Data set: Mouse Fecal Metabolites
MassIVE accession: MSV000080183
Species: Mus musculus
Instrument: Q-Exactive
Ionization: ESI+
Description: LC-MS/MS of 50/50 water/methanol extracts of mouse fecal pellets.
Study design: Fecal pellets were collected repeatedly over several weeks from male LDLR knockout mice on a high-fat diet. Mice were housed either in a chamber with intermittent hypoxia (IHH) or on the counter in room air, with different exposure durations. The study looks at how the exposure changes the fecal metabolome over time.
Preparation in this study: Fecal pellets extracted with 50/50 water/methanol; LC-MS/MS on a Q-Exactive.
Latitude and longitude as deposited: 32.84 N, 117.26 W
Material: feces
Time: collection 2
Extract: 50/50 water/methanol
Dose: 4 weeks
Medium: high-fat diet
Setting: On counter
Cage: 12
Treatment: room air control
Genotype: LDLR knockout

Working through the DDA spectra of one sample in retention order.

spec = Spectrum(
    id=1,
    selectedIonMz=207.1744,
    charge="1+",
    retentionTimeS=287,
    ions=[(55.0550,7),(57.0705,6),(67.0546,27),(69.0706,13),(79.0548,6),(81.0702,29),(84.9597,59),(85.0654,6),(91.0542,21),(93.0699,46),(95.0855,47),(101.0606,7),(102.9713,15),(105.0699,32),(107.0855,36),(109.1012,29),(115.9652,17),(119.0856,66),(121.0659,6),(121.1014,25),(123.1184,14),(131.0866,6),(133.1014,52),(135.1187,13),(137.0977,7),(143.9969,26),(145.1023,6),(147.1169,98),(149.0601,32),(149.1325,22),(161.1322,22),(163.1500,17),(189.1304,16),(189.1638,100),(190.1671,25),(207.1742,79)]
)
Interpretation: Composition C14H23O+; not identified further. Estimated probability 1.00.
Peak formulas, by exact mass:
  m/z 55.0550 C4H7+
  m/z 57.0705 C4H9+
  m/z 67.0546 C5H7+
  m/z 69.0706 C5H9+
  m/z 79.0548 C6H7+
  m/z 81.0702 C6H9+
  m/z 85.0654 C5H9O+
  m/z 91.0542 C7H7+
  m/z 93.0699 C7H9+
  m/z 95.0855 C7H11+
  m/z 105.0699 C8H9+
  m/z 107.0855 C8H11+
  m/z 109.1012 C8H13+
  m/z 119.0856 C9H11+
  m/z 121.0659 C8H9O+
  m/z 121.1014 C9H13+
  m/z 133.1014 C10H13+
  m/z 145.1023 C11H13+
  m/z 147.1169 C11H15+
  m/z 149.1325 C11H17+
  m/z 161.1322 C12H17+
  m/z 189.1638 C14H21+
  m/z 207.1742 C14H23O+ (precursor)

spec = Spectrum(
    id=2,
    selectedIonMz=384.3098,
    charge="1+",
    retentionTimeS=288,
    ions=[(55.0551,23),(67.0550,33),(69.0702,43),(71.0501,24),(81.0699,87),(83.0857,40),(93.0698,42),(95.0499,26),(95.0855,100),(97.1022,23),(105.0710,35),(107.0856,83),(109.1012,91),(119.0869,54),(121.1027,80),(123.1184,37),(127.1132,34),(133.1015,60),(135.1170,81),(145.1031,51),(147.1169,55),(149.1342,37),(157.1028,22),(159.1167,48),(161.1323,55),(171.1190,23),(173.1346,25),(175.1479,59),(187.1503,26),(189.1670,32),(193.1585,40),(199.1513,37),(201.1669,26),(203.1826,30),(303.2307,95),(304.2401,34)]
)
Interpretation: Ion C22H42NO4+, likely [M+NH4]+ of C22H38O4; structure open. Estimated probability 0.78.
Peak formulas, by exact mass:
  m/z 55.0551 C4H7+
  m/z 67.0550 C5H7+
  m/z 69.0702 C5H9+
  m/z 71.0501 C4H7O+
  m/z 81.0699 C6H9+
  m/z 83.0857 C6H11+
  m/z 93.0698 C7H9+
  m/z 95.0499 C6H7O+
  m/z 95.0855 C7H11+
  m/z 97.1022 C7H13+
  m/z 105.0710 C8H9+
  m/z 107.0856 C8H11+
  m/z 109.1012 C8H13+
  m/z 133.1015 C10H13+
  m/z 135.1170 C10H15+
  m/z 147.1169 C11H15+
  m/z 159.1167 C12H15+
  m/z 161.1323 C12H17+
  m/z 175.1479 C13H19+
  m/z 193.1585 C13H21O+
  m/z 303.2307 C20H31O2+
  m/z 304.2401 C20H32O2+•

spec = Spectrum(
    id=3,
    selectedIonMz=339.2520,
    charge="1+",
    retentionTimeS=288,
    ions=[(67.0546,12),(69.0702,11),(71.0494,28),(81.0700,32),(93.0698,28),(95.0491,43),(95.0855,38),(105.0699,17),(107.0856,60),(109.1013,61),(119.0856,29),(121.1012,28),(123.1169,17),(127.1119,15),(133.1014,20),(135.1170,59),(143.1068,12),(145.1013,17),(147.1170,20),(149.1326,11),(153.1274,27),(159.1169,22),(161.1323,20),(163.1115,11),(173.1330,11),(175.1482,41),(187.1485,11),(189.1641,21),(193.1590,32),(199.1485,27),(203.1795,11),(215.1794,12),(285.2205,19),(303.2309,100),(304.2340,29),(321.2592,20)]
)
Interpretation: Ion C20H35O4+, likely [M+H]+ of C20H34O4; structure open. Estimated probability 0.80.
Peak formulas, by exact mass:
  m/z 67.0546 C5H7+
  m/z 69.0702 C5H9+
  m/z 71.0494 C4H7O+
  m/z 81.0700 C6H9+
  m/z 93.0698 C7H9+
  m/z 95.0491 C6H7O+
  m/z 95.0855 C7H11+
  m/z 105.0699 C8H9+
  m/z 107.0856 C8H11+
  m/z 109.1013 C8H13+
  m/z 119.0856 C9H11+
  m/z 121.1012 C9H13+
  m/z 123.1169 C9H15+
  m/z 127.1119 C8H15O+
  m/z 133.1014 C10H13+
  m/z 135.1170 C10H15+
  m/z 143.1068 C8H15O2+
  m/z 145.1013 C11H13+
  m/z 147.1170 C11H15+
  m/z 149.1326 C11H17+
  m/z 153.1274 C10H17O+
  m/z 159.1169 C12H15+
  m/z 161.1323 C12H17+
  m/z 163.1115 C11H15O+
  m/z 173.1330 C13H17+
  m/z 175.1482 C13H19+
  m/z 189.1641 C14H21+
  m/z 193.1590 C13H21O+
  m/z 203.1795 C15H23+
  m/z 285.2205 C20H29O+
  m/z 303.2309 C20H31O2+
